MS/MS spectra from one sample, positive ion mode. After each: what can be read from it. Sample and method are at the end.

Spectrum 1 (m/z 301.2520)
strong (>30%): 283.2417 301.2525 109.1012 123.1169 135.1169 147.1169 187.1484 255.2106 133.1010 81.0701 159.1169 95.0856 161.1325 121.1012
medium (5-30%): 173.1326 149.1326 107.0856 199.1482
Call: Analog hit: 22R-hydroxycholesterol (LMST01010086) | CC(C)CCC(O)C(C)C1CCC2C3CC=C4CC(O)CCC4(C)C3CCC12C | [M+H-H2O]+ | delta -84.0939 | -C6H12. (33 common, 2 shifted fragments) That gives C21H33O+. The formula is firmer than the structure. Eluted at 303 s.
Fragment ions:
  81.0701 C6H9+
  95.0856 C7H11+
  107.0856 C8H11+ (loss of C13H22O)
  109.1012 C8H13+ (loss of C13H20O)
  121.1012 C9H13+ (loss of C12H20O)
  123.1169 C9H15+ (loss of C12H18O)
  133.1010 C10H13+ (loss of C11H20O)
  135.1169 C10H15+ (loss of C11H18O)
  147.1169 C11H15+ (loss of C10H18O)
  149.1326 C11H17+ (loss of C10H16O)
  159.1169 C12H15+ (loss of C9H18O)
  161.1325 C12H17+ (loss of C9H16O)
  173.1326 C13H17+ (loss of C8H16O)
  187.1484 C14H19+ (loss of C7H14O)
  199.1482 C15H19+ (loss of C6H14O)
  255.2106 C19H27+ (loss of C2H6O)
  283.2417 C21H31+ (loss of H2O)
  301.2525 C21H33O+ (precursor)

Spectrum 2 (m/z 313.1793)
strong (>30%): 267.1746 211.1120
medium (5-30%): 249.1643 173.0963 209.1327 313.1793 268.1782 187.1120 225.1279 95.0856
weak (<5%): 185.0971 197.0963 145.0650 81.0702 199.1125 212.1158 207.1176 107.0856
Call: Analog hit: 7-hydroxy-1,4a-dimethyl-9-oxo-7-propan-2-yl-2,3,4,4b,5,6,10,10a-octahydrophenanthrene-1-carboxylic acid | CC(C)C1(O)C=C2C(=O)CC3C(C)(C(=O)O)CCCC3(C)C2CC1 | [M+H-H2O]+ | delta -4.0313 | -H4. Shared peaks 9, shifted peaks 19. That gives C20H25O3+. The scaffold is a hypothesis. Eluted at 240 s.
Fragment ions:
  81.0702 C6H9+
  95.0856 C7H11+
  107.0856 C8H11+
  145.0650 C10H9O+ (loss of C10H16O2)
  185.0971 C13H13O+ (loss of C7H12O2)
  197.0963 C14H13O+ (loss of C6H12O2)
  207.1176 C16H15+ (loss of C4H10O3)
  209.1327 C16H17+ (loss of C4H8O3)
  211.1120 C15H15O+ (loss of C5H10O2)
  225.1279 C16H17O+ (loss of C4H8O2)
  249.1643 C19H21+ (loss of CH2O2 + H2O)
  267.1746 C19H23O+ (loss of CH2O2)
  313.1793 C20H25O3+ (precursor)

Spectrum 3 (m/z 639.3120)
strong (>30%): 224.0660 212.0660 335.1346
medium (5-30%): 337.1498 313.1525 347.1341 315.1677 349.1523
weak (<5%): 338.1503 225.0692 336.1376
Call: Unknown. Eluted at 297 s.

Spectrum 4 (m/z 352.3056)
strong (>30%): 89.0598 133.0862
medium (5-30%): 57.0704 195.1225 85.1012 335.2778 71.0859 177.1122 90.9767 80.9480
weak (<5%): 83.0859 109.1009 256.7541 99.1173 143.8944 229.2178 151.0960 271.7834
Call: Likely formula C18H38O5 ([M+NH4]+, ion C18H42NO5+). Likely class: Organooxygen compounds. Confidence 0.95. Eluted at 379 s.
Candidates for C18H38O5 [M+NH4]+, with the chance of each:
  2-[2-[2-(2-decoxyethoxy)ethoxy]ethoxy]ethanol, CCCCCCCCCCOCCOCCOCCOCCO 37%
  2-[2-[2-[2-(8-methylnonoxy)ethoxy]ethoxy]ethoxy]ethanol, CC(C)CCCCCCCOCCOCCOCCOCCO 5%
  not listed 58%
Fragment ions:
  57.0704 C4H9+
  71.0859 C5H11+
  85.1012 C6H13+
  195.1225 C8H19O5+ (loss of C10H23N)

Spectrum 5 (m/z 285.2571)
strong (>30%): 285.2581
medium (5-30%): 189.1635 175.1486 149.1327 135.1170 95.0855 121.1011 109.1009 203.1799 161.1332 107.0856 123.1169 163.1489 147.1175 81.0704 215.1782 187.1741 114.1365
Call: Ion formula C21H33+; adduct and structure open. Likely class: Steroids and steroid derivatives. Confidence 1.00. Eluted at 372 s.
Candidates, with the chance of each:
  pregnanediol, CC(O)C1CCC2C3CCC4CC(O)CCC4(C)C3CCC12C as [M+H-2H2O]+ 46%
  5alpha-pregnene-3beta-ol, C=CC1CCC2C3CCC4CC(O)CCC4(C)C3CCC12C as [M+H-H2O]+ 4%
  not listed 50%
Fragment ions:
  81.0704 C6H9+
  95.0855 C7H11+ (loss of C14H22)
  107.0856 C8H11+ (loss of C13H22)
  109.1009 C8H13+ (loss of C13H20)
  121.1011 C9H13+ (loss of C12H20)
  123.1169 C9H15+ (loss of C12H18)
  135.1170 C10H15+ (loss of C11H18)
  147.1175 C11H15+ (loss of C10H18)
  149.1327 C11H17+ (loss of C10H16)
  161.1332 C12H17+ (loss of C9H16)
  163.1489 C12H19+ (loss of C9H14)
  175.1486 C13H19+ (loss of C8H14)
  189.1635 C14H21+ (loss of C7H12)
  203.1799 C15H23+ (loss of C6H10)
  285.2581 C21H33+ (precursor)

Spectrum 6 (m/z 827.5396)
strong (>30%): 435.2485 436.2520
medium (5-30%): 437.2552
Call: Not annotated. Eluted at 324 s.

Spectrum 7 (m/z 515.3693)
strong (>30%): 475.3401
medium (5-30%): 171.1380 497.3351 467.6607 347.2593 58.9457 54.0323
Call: Unknown. Eluted at 315 s.

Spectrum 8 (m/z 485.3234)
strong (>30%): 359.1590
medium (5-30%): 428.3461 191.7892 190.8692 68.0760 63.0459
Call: Unknown. Eluted at 363 s.

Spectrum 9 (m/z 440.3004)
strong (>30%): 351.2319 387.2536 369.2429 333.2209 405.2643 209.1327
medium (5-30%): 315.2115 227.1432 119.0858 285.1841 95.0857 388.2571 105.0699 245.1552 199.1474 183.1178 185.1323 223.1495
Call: Likely formula C24H38O6 ([M+NH4]+, ion C24H42NO6+). Likely class: Steroids and steroid derivatives. Confidence 0.97. Eluted at 242 s.
Candidates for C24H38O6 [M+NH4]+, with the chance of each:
  CC(CCC(=O)O)C1CCC2C3C(=O)C(O)C4CC(O)CCC4(C)C3CC(O)C12C 15%
  CC(CCC(=O)O)C1CCC2C3C(O)CC4CC(=O)C(O)CC4(C)C3CC(O)C12C 3%
  not listed 82%
Fragment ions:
  95.0857 C7H11+
  105.0699 C8H9+
  119.0858 C9H11+
  183.1178 C14H15+
  185.1323 C14H17+
  199.1474 C15H19+
  209.1327 C16H17+
  227.1432 C16H19O+
  351.2319 C24H31O2+ (loss of H11NO4)
  369.2429 C24H33O3+ (loss of H9NO3)
  387.2536 C24H35O4+ (loss of 2 H2O + NH3)
  405.2643 C24H37O5+ (loss of H2O + NH3)

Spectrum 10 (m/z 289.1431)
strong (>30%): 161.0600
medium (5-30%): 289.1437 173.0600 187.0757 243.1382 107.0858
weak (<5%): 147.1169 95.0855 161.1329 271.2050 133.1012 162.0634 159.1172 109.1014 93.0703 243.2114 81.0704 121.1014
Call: Ion formula C17H21O4+; adduct and structure open. Likely class: Prenol lipids. Confidence 1.00. Eluted at 262 s.
Fragment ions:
  95.0855 C7H11+ (loss of C10H10O4)
  107.0858 C8H11+ (loss of C9H10O4)
  147.1169 C11H15+ (loss of C6H6O4)
  161.0600 C10H9O2+ (loss of C7H12O2)
  161.1329 C12H17+ (loss of C5H4O4)
  173.0600 C11H9O2+ (loss of C6H12O2)
  187.0757 C12H11O2+ (loss of C5H10O2)
  243.1382 C16H19O2+ (loss of CH2O2)
  289.1437 C17H21O4+ (precursor)

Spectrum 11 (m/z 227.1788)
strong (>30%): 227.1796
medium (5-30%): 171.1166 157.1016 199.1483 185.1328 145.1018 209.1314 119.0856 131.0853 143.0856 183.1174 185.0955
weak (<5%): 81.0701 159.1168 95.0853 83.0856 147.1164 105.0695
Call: Ion formula C17H23+; adduct and structure open. Confidence 1.00. Eluted at 325 s.
Fragment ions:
  81.0701 C6H9+ (loss of C11H14)
  83.0856 C6H11+ (loss of C11H12)
  95.0853 C7H11+ (loss of C10H12)
  105.0695 C8H9+ (loss of C9H14)
  119.0856 C9H11+ (loss of C8H12)
  131.0853 C10H11+ (loss of C7H12)
  143.0856 C11H11+ (loss of C6H12)
  145.1018 C11H13+ (loss of C6H10)
  147.1164 C11H15+ (loss of C6H8)
  157.1016 C12H13+ (loss of C5H10)
  159.1168 C12H15+ (loss of C5H8)
  171.1166 C13H15+ (loss of C4H8)
  183.1174 C14H15+ (loss of C3H8)
  185.1328 C14H17+ (loss of C3H6)
  199.1483 C15H19+ (loss of C2H4)
  227.1796 C17H23+ (precursor)

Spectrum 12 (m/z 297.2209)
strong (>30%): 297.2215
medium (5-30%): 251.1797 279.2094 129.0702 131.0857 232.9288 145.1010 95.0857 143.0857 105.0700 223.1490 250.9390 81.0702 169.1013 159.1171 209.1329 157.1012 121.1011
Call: Ion formula C21H29O+; adduct and structure open. Confidence 1.00. Eluted at 259 s.
Candidates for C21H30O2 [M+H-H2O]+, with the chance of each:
  16-Dehydropregnenolone, CC(=O)C1=CCC2C3CC=C4CC(O)CCC4(C)C3CCC12C 15%
  3alpha-Ethynyl-3-hydroxy-5alpha-androstan-17-one, C#CC1(O)CCC2(C)C(CCC3C4CCC(=O)C4(C)CCC32)C1 6%
  17-alpha-Pregn-5-en-20-yne-3-beta,17-beta-diol, C#CC1(O)CCC2C3CC=C4CC(O)CCC4(C)C3CCC21C 5%
  C#CCC12CCC3C(CCC4CC(O)CCC43C)C1CCC2=O 5%
  CC12CCC3C(CC=C4CC(O)CCC43C)C1CCC2=CC=O 4%
  not listed 65%
Fragment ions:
  81.0702 C6H9+
  95.0857 C7H11+
  105.0700 C8H9+ (loss of C13H20O)
  121.1011 C9H13+ (loss of C12H16O)
  129.0702 C10H9+ (loss of C11H20O)
  131.0857 C10H11+ (loss of C11H18O)
  143.0857 C11H11+ (loss of C10H18O)
  145.1010 C11H13+ (loss of C10H16O)
  157.1012 C12H13+ (loss of C9H16O)
  159.1171 C12H15+ (loss of C9H14O)
  169.1013 C13H13+ (loss of C8H16O)
  209.1329 C16H17+ (loss of C5H12O)
  223.1490 C17H19+ (loss of C4H10O)
  251.1797 C19H23+ (loss of C2H6O)
  297.2215 C21H29O+ (precursor)

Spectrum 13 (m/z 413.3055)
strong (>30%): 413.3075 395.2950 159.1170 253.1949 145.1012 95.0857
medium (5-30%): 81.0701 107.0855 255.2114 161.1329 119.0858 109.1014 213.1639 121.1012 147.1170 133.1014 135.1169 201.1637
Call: Level 3: related to the [M+H-H2O]+ ion of diosgenin, CC1CCC2(OC1)OC1CC3C4CC=C5CC(O)CCC5(C)C4CCC3(C)C1C2C, with +O (+15.9949 Da). (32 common, 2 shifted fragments) Ion formula C27H41O3+. Probably an extra oxygen (hydroxylated or oxidized form); the site is not known. The formula is firmer than the structure. Eluted at 274 s.
Fragment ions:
  81.0701 C6H9+
  95.0857 C7H11+
  107.0855 C8H11+
  109.1014 C8H13+
  119.0858 C9H11+
  121.1012 C9H13+
  133.1014 C10H13+
  135.1169 C10H15+
  145.1012 C11H13+
  147.1170 C11H15+
  159.1170 C12H15+
  161.1329 C12H17+
  201.1637 C15H21+
  213.1639 C16H21+
  253.1949 C19H25+ (loss of C8H16O3)
  395.2950 C27H39O2+ (loss of H2O)
  413.3075 C27H41O3+ (precursor)

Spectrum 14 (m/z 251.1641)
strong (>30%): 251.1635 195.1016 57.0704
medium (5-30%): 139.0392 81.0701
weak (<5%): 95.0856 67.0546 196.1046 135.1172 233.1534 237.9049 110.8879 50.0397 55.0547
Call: Ion formula C15H23O3+; adduct and structure open. Likely class: Benzene and substituted derivatives. Confidence 1.00. Eluted at 338 s.
Fragment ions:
  57.0704 C4H9+ (loss of C11H14O3)
  67.0546 C5H7+ (loss of C10H16O3)
  81.0701 C6H9+ (loss of C9H14O3)
  95.0856 C7H11+ (loss of C8H12O3)
  135.1172 C10H15+ (loss of C5H8O3)
  139.0392 C7H7O3+ (loss of C8H16)
  195.1016 C11H15O3+ (loss of C4H8)
  233.1534 C15H21O2+ (loss of H2O)
  251.1635 C15H23O3+ (precursor)

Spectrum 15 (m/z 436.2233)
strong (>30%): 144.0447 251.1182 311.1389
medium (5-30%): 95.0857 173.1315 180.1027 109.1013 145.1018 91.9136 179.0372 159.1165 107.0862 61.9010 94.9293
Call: Ion formula C25H30N3O4+; adduct and structure open. Likely class: Indoles and derivatives. Confidence 0.94. Eluted at 262 s.
Fragment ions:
  95.0857 C7H11+
  107.0862 C8H11+
  109.1013 C8H13+
  144.0447 C9H6NO+
  145.1018 C11H13+
  159.1165 C12H15+
  180.1027 C10H14NO2+
  251.1182 C16H15N2O+ (loss of C9H15NO3)
  311.1389 C18H19N2O3+ (loss of C7H11NO)

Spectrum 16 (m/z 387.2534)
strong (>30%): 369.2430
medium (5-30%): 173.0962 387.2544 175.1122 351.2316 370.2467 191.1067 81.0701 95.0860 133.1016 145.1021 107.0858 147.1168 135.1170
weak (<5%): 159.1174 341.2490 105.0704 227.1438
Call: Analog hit: Muricholic acid | CC(CCC(=O)O)C1CCC2C3C(O)C(O)C4CC(O)CCC4(C)C3CCC12C | [M+H-2H2O]+ | delta +13.9793 | +O -H2. (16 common, 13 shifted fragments) That gives C24H35O4+. The scaffold is a hypothesis. Eluted at 286 s.
Fragment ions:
  81.0701 C6H9+
  95.0860 C7H11+
  105.0704 C8H9+
  107.0858 C8H11+
  133.1016 C10H13+
  135.1170 C10H15+
  145.1021 C11H13+
  147.1168 C11H15+
  159.1174 C12H15+
  173.0962 C12H13O+
  175.1122 C12H15O+
  191.1067 C12H15O2+ (loss of C12H20O2)
  227.1438 C16H19O+ (loss of C8H16O3)
  351.2316 C24H31O2+ (loss of 2 H2O)
  369.2430 C24H33O3+ (loss of H2O)
  387.2544 C24H35O4+ (precursor)

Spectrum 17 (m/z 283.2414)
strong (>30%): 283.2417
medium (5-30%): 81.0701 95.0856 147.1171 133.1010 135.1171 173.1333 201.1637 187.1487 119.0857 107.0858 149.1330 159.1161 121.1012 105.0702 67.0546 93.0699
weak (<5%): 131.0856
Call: Ion formula C21H31+; adduct and structure open. Confidence 0.99. Eluted at 289 s.
Candidates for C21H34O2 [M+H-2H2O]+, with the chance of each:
  C=CC1CCC2C3C(O)CC4CC(O)CCC4(C)C3CCC12C 13%
  C=CC1CCC2C3CCC4CC(O)CCC4(C)C3CC(O)C12C 7%
  not listed 80%
Fragment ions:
  67.0546 C5H7+
  81.0701 C6H9+
  93.0699 C7H9+ (loss of C14H22)
  95.0856 C7H11+ (loss of C14H20)
  105.0702 C8H9+ (loss of C13H22)
  107.0858 C8H11+ (loss of C13H20)
  119.0857 C9H11+ (loss of C12H20)
  121.1012 C9H13+ (loss of C12H18)
  131.0856 C10H11+ (loss of C11H20)
  133.1010 C10H13+ (loss of C11H18)
  135.1171 C10H15+ (loss of C11H16)
  147.1171 C11H15+ (loss of C10H16)
  149.1330 C11H17+ (loss of C10H14)
  159.1161 C12H15+ (loss of C9H16)
  173.1333 C13H17+ (loss of C8H14)
  187.1487 C14H19+ (loss of C7H12)
  201.1637 C15H21+ (loss of C6H10)
  283.2417 C21H31+ (precursor)

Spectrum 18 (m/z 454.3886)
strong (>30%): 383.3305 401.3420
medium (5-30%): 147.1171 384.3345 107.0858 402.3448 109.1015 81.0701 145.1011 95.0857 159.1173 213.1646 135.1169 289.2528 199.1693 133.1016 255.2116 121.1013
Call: [M+NH4]+ of C27H48O4: 5beta-cholestane-3alpha,7alpha,12alpha,26-tetrol, CC(CO)CCCC(C)C1CCC2C3C(O)CC4CC(O)CCC4(C)C3CC(O)C12C, or an isomer much like it. Likely class: Steroids and steroid derivatives. Confidence 0.91. Eluted at 358 s.
Candidates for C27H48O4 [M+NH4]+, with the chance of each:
  5beta-cholestane-3alpha,7alpha,12alpha,26-tetrol, CC(CO)CCCC(C)C1CCC2C3C(O)CC4CC(O)CCC4(C)C3CC(O)C12C 41%
  5beta-Cholestane-3alpha,7alpha,12alpha,23-tetrol, CC(C)CC(O)CC(C)C1CCC2C3C(O)CC4CC(O)CCC4(C)C3CC(O)C12C 5%
  Cholestane-3,7,12,25-tetrol, CC(CCCC(C)(C)O)C1CCC2C3C(O)CC4CC(O)CCC4(C)C3CC(O)C12C 4%
  5alpha-Cholestane-3alpha,7alpha,16alpha,26-tetrol, CC(CO)CCCC(C)C1C(O)CC2C3C(O)CC4CC(O)CCC4(C)C3CCC21C 4%
  5beta-cholestane-3alpha,7alpha,12alpha,24-tetrol, CC(C)C(O)CCC(C)C1CCC2C3C(O)CC4CC(O)CCC4(C)C3CC(O)C12C 3%
  not listed 43%
Fragment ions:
  81.0701 C6H9+
  95.0857 C7H11+
  107.0858 C8H11+
  109.1015 C8H13+
  121.1013 C9H13+
  133.1016 C10H13+
  135.1169 C10H15+
  145.1011 C11H13+
  147.1171 C11H15+
  159.1173 C12H15+
  199.1693 C12H23O2+
  213.1646 C16H21+
  383.3305 C27H43O+ (loss of H9NO3)
  401.3420 C27H45O2+ (loss of 2 H2O + NH3)

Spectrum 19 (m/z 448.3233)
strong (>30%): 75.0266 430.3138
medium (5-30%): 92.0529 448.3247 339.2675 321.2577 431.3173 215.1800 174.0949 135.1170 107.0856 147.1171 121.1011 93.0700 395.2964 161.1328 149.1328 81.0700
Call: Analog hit: Met-DCA | CSCCC(NC(=O)CCC(C)C1CCC2C3CCC4CC(O)CCC4(C)C3CC(O)C12C)C(=O)O | [M+H-H2O]+ | delta -58.0055 | -C2H2O2. 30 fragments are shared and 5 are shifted. Ion formula C27H46NO2S+. The formula is firmer than the structure. Eluted at 357 s.
Fragment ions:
  75.0266 C3H7S+
  81.0700 C6H9+
  92.0529 C3H10NS+
  93.0700 C7H9+
  107.0856 C8H11+
  121.1011 C9H13+
  135.1170 C10H15+
  147.1171 C11H15+
  149.1328 C11H17+
  161.1328 C12H17+
  174.0949 C8H16NOS+
  215.1800 C16H23+
  321.2577 C24H33+ (loss of C3H13NO2S)
  339.2675 C24H35O+ (loss of C3H11NOS)
  430.3138 C27H44NOS+ (loss of H2O)
  448.3247 C27H46NO2S+ (precursor)

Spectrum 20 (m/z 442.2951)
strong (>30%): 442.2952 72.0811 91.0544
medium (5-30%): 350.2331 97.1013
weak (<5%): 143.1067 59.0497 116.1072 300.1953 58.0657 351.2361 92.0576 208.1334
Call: Tentative composition C27H40NO4+. Confidence 0.74. Eluted at 278 s.
Candidates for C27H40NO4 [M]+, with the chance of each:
  CC(C)(CC(C)(C)c1ccc(OCCOCC[N+](C)(C)Cc2ccccc2)cc1)C(=O)O (in silico) 12%
  not listed 88%
Fragment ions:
  59.0497 C3H7O+
  72.0811 C4H10N+
  91.0544 C7H7+
  97.1013 C7H13+
  116.1072 C6H14NO+
  143.1067 C8H15O2+
  350.2331 C20H32NO4+ (loss of C7H8)
  442.2952 C27H40NO4+ (precursor)

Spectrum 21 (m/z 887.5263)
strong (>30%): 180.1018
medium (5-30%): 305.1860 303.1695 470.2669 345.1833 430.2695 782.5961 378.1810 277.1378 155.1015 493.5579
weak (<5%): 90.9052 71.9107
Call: Not annotated. Eluted at 329 s.

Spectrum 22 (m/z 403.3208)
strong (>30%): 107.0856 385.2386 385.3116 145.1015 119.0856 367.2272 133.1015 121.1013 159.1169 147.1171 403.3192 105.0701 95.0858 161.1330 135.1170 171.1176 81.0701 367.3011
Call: Ion formula C26H43O3+; adduct and structure open. Likely class: Steroids and steroid derivatives. Confidence 1.00. Eluted at 257 s.
Fragment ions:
  81.0701 C6H9+
  95.0858 C7H11+
  105.0701 C8H9+
  107.0856 C8H11+
  119.0856 C9H11+
  121.1013 C9H13+
  133.1015 C10H13+
  135.1170 C10H15+
  145.1015 C11H13+
  147.1171 C11H15+
  159.1169 C12H15+
  161.1330 C12H17+
  171.1176 C13H15+
  367.3011 C26H39O+ (loss of 2 H2O)
  385.3116 C26H41O2+ (loss of H2O)
  403.3192 C26H43O3+ (precursor)

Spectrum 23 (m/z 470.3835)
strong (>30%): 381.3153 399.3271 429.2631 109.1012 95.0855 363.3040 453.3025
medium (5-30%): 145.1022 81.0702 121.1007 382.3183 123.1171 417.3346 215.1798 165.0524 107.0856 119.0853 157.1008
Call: Likely formula C27H48O5 ([M+NH4]+, ion C27H52NO5+). Likely class: Steroids and steroid derivatives. Confidence 0.94. Eluted at 304 s.
Candidates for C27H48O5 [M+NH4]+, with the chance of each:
  5beta-Bufol, CC(CCCC(C)(O)CO)C1CCC2C3C(O)CC4CC(O)CCC4(C)C3CC(O)C12C 9%
  5alpha-cholestan-3beta,6alpha,8beta,15alpha,24S-triol, CC(C)C(O)CCC(C)C1CC(O)C2C1(C)CCC1C3(C)CCC(O)CC3C(O)CC12O 6%
  not listed 85%
Fragment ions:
  81.0702 C6H9+
  95.0855 C7H11+
  107.0856 C8H11+
  109.1012 C8H13+
  119.0853 C9H11+
  121.1007 C9H13+
  123.1171 C9H15+
  145.1022 C11H13+
  157.1008 C12H13+
  215.1798 C16H23+
  381.3153 C27H41O+ (loss of H11NO4)
  399.3271 C27H43O2+ (loss of H9NO3)

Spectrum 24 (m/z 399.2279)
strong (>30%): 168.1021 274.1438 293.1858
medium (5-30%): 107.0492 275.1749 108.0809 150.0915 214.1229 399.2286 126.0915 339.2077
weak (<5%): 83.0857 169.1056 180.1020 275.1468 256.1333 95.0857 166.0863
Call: Likely formula C23H30N2O4 ([M+H]+, ion C23H31N2O4+). Confidence 0.83. Eluted at 275 s.
Fragment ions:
  83.0857 C6H11+
  107.0492 C7H7O+
  108.0809 C7H10N+
  126.0915 C7H12NO+
  150.0915 C9H12NO+
  168.1021 C9H14NO2+
  180.1020 C10H14NO2+
  214.1229 C14H16NO+ (loss of C9H15NO3)
  274.1438 C16H20NO3+ (loss of C7H11NO)
  275.1749 C16H23N2O2+ (loss of C7H8O2)
  293.1858 C16H25N2O3+ (loss of C7H6O)
  339.2077 C21H27N2O2+ (loss of C2H4O2)
  399.2286 C23H31N2O4+ (precursor)

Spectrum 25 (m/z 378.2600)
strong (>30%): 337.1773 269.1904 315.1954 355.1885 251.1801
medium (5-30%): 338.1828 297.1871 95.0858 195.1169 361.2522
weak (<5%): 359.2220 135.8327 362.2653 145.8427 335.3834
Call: Unknown. Eluted at 277 s.

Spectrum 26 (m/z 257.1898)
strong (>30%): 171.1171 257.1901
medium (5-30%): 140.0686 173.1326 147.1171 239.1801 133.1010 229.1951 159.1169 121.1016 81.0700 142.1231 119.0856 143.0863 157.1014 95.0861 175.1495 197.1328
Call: Ion formula C18H25O+; adduct and structure open. Confidence 0.99. Eluted at 265 s.
Fragment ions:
  81.0700 C6H9+ (loss of C12H16O)
  95.0861 C7H11+ (loss of C11H14O)
  119.0856 C9H11+ (loss of C9H14O)
  121.1016 C9H13+ (loss of C9H12O)
  133.1010 C10H13+ (loss of C8H12O)
  143.0863 C11H11+ (loss of C7H14O)
  147.1171 C11H15+ (loss of C7H10O)
  157.1014 C12H13+ (loss of C6H12O)
  159.1169 C12H15+ (loss of C6H10O)
  171.1171 C13H15+ (loss of C5H10O)
  173.1326 C13H17+ (loss of C5H8O)
  197.1328 C15H17+ (loss of C3H8O)
  229.1951 C17H25+ (loss of CO)
  239.1801 C18H23+ (loss of H2O)
  257.1901 C18H25O+ (precursor)

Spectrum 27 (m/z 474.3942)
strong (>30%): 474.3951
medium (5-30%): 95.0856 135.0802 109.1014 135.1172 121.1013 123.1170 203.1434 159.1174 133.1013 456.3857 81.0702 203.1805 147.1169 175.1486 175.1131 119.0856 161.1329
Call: Ion formula C30H52NO3+; adduct and structure open. Confidence 1.00. Eluted at 286 s.
Fragment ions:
  81.0702 C6H9+
  95.0856 C7H11+
  109.1014 C8H13+
  119.0856 C9H11+
  121.1013 C9H13+
  123.1170 C9H15+
  133.1013 C10H13+
  135.0802 C9H11O+
  135.1172 C10H15+
  147.1169 C11H15+
  159.1174 C12H15+
  161.1329 C12H17+
  175.1486 C13H19+
  203.1434 C14H19O+
  203.1805 C15H23+
  456.3857 C30H50NO2+ (loss of H2O)
  474.3951 C30H52NO3+ (precursor)

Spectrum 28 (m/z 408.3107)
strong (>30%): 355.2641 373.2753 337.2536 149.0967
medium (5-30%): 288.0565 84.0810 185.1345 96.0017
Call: Ion formula C24H42NO4+; adduct and structure open. Confidence 1.00. Eluted at 355 s.
Fragment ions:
  149.0967 C10H13O+
  337.2536 C24H33O+ (loss of H9NO3)
  355.2641 C24H35O2+ (loss of 2 H2O + NH3)
  373.2753 C24H37O3+ (loss of H2O + NH3)

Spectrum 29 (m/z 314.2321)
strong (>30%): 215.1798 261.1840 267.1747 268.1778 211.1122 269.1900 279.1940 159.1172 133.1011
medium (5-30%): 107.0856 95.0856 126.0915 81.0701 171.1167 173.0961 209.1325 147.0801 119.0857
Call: Ion formula C17H32NO4+; adduct and structure open. Confidence 0.92. Eluted at 228 s.
Fragment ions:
  81.0701 C6H9+
  95.0856 C7H11+
  107.0856 C8H11+
  119.0857 C9H11+ (loss of C8H21NO4)
  133.1011 C10H13+ (loss of C7H19NO4)
  147.0801 C10H11O+ (loss of C7H21NO3)
  159.1172 C12H15+ (loss of C5H17NO4)
  171.1167 C13H15+ (loss of C4H17NO4)
  215.1798 C16H23+ (loss of CH9NO4)
  261.1840 C17H25O2+ (loss of 2 H2O + NH3)

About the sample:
Organism or sample type: Rattus norvegicus
Acquired on: Q Exactive
Preparation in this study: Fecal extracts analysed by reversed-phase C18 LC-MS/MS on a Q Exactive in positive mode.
Sample: setting: chronic disruption of rhythms; treatment: prebiotic diet; material: feces
Dataset: ONR Primary - Rat - fecal
Tags: ONR, Stool, metabolomics, sleep, GNPS
